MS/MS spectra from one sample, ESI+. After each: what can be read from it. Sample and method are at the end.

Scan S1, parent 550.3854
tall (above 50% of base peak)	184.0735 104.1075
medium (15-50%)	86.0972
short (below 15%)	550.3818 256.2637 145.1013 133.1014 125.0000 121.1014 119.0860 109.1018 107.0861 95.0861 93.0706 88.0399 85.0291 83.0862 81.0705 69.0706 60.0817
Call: Lipid: LPC 20:1 (C28H56NO7P, [M+H]+). Retention 126 s. CE 35.
Peak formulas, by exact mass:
  81.0705 C6H9+
  86.0972 C5H12N+
  104.1075 C5H14NO+
  125.0000 C2H6O4P+
  133.1014 C10H13+
  184.0735 C5H15NO4P+
  256.2637 C16H34NO+
  550.3818 C28H57NO7P+ (precursor)

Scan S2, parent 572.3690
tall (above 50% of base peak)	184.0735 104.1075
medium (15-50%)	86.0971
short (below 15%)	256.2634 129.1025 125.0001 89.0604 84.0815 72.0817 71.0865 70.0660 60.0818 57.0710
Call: Fragments are those of a lysophosphatidylcholine. Mass fits LPC 22:4, C30H54NO7P, as [M+H]+. Retention 72 s. CE 35.
Peak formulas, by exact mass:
  86.0971 C5H12N+
  104.1075 C5H14NO+
  125.0001 C2H6O4P+
  184.0735 C5H15NO4P+
  256.2634 C16H34NO+

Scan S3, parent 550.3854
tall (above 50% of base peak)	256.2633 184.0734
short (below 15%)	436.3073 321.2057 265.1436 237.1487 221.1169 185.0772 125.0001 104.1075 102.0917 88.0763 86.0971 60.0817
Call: Lipid: LPC 20:1 (C28H56NO7P, [M+H]+). Retention 84 s. CE 35.
Peak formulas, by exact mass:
  86.0971 C5H12N+
  104.1075 C5H14NO+
  125.0001 C2H6O4P+
  184.0734 C5H15NO4P+
  256.2633 C16H34NO+
  265.1436 C15H21O4+

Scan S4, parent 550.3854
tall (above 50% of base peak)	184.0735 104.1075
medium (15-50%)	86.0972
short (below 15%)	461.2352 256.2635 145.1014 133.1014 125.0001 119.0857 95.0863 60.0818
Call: Level 3: LPC 20:1 | C28H56NO7P | [M+H]+. Retention 112 s. CE 35.
Peak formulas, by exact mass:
  86.0972 C5H12N+
  104.1075 C5H14NO+
  125.0001 C2H6O4P+
  184.0735 C5H15NO4P+
  256.2635 C16H34NO+

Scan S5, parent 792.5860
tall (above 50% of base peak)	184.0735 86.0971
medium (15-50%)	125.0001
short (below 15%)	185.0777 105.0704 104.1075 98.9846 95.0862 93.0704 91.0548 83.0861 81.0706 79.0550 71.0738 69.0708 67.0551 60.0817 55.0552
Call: Level 3: PC O-38:6 | C46H82NO7P | [M+H]+. Retention 315 s. CE 45.
Peak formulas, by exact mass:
  67.0551 C5H7+
  81.0706 C6H9+
  86.0971 C5H12N+
  91.0548 C7H7+
  95.0862 C7H11+
  104.1075 C5H14NO+
  125.0001 C2H6O4P+
  184.0735 C5H15NO4P+

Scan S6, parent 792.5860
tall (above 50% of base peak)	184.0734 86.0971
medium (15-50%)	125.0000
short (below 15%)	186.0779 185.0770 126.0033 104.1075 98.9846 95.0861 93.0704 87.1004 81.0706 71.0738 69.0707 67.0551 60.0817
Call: ether phosphatidylcholine; PC O-38:6; C46H82NO7P; [M+H]+. Retention 327 s. CE 45.
Peak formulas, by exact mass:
  60.0817 C3H10N+
  86.0971 C5H12N+
  125.0000 C2H6O4P+
  184.0734 C5H15NO4P+

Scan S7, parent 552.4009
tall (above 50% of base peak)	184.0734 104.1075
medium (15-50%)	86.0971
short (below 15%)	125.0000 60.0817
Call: Fragments are those of a lysophosphatidylcholine. Mass fits LPC 20:0, C28H58NO7P, as [M+H]+. Branching and the place of the chain on the backbone are not determined. Retention 154 s. CE 35.
Peak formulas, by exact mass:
  60.0817 C3H10N+
  86.0971 C5H12N+
  104.1075 C5H14NO+
  125.0000 C2H6O4P+
  184.0734 C5H15NO4P+

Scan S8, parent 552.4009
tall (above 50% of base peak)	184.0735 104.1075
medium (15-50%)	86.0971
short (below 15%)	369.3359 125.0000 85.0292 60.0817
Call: Fragments are those of a lysophosphatidylcholine. Mass fits LPC 20:0, C28H58NO7P, as [M+H]+. The spectrum gives chain length, not branching or attachment site. Retention 142 s. CE 35.
Peak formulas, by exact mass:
  86.0971 C5H12N+
  104.1075 C5H14NO+
  125.0000 C2H6O4P+
  184.0735 C5H15NO4P+

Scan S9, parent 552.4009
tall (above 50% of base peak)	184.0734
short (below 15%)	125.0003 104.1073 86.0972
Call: lysophosphatidylcholine; LPC 20:0; C28H58NO7P; [M+H]+. Retention 118 s. CE 35.
Peak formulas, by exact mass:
  86.0972 C5H12N+
  125.0003 C2H6O4P+
  184.0734 C5H15NO4P+

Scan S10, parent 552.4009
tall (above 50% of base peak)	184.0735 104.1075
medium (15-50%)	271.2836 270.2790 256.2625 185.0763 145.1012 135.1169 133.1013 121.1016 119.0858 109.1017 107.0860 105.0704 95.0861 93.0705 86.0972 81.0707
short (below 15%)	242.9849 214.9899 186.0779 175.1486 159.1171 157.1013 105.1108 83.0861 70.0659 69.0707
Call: LPC 20:0, C28H58NO7P, [M+H]+; lysophosphatidylcholine by its class-specific fragments. Retention 104 s. CE 35.
Peak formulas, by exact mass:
  69.0707 C5H9+
  70.0659 C4H8N+
  81.0707 C6H9+
  83.0861 C6H11+
  86.0972 C5H12N+
  93.0705 C7H9+
  95.0861 C7H11+
  104.1075 C5H14NO+
  105.0704 C8H9+
  107.0860 C8H11+
  109.1017 C8H13+
  119.0858 C9H11+
  121.1016 C9H13+
  133.1013 C10H13+
  135.1169 C10H15+
  145.1012 C11H13+
  157.1013 C12H13+
  159.1171 C12H15+
  175.1486 C13H19+
  184.0735 C5H15NO4P+
  256.2625 C16H34NO+
  270.2790 C17H36NO+

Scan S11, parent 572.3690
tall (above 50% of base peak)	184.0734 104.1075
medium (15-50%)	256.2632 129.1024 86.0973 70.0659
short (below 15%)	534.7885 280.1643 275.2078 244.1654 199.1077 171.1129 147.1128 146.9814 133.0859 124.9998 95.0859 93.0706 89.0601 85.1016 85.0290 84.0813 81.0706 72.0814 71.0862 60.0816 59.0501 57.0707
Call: Composition C28H56NNaO7P+; not identified further. This ion alone may not settle the call. Retention 86 s. CE 35.
Peak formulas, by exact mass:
  57.0707 C4H9+
  59.0501 C3H7O+
  60.0816 C3H10N+
  70.0659 C4H8N+
  71.0862 C5H11+
  72.0814 C4H10N+
  81.0706 C6H9+
  84.0813 C5H10N+
  85.0290 C4H5O2+
  85.1016 C6H13+
  86.0973 C5H12N+
  93.0706 C7H9+
  95.0859 C7H11+
  104.1075 C5H14NO+
  146.9814 C2H5NaO4P+
  256.2632 C16H34NO+

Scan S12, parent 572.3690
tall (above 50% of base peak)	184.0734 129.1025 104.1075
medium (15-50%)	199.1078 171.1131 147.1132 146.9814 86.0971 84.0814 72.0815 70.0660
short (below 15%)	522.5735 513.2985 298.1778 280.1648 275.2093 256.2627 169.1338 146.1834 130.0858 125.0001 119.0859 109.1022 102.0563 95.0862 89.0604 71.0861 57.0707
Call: Composition C28H56NNaO7P+; not identified further. This ion alone may not settle the call. Retention 100 s. CE 35.
Peak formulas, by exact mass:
  57.0707 C4H9+
  70.0660 C4H8N+
  71.0861 C5H11+
  72.0815 C4H10N+
  84.0814 C5H10N+
  86.0971 C5H12N+
  95.0862 C7H11+
  104.1075 C5H14NO+
  119.0859 C9H11+
  130.0858 C6H12NO2+
  146.9814 C2H5NaO4P+
  256.2627 C16H34NO+

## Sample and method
Organism: Homo sapiens
Instrument: Thermo LTQ XL
Run details: material: lung tissue; chromatography: Reversed phase; ACQUITY UPLC BEH C18 (50 x 2.1mm,1.7um)
Study: Tissue Lipidomic Profiling for Detection of Non-Small Cell Lung Cancer
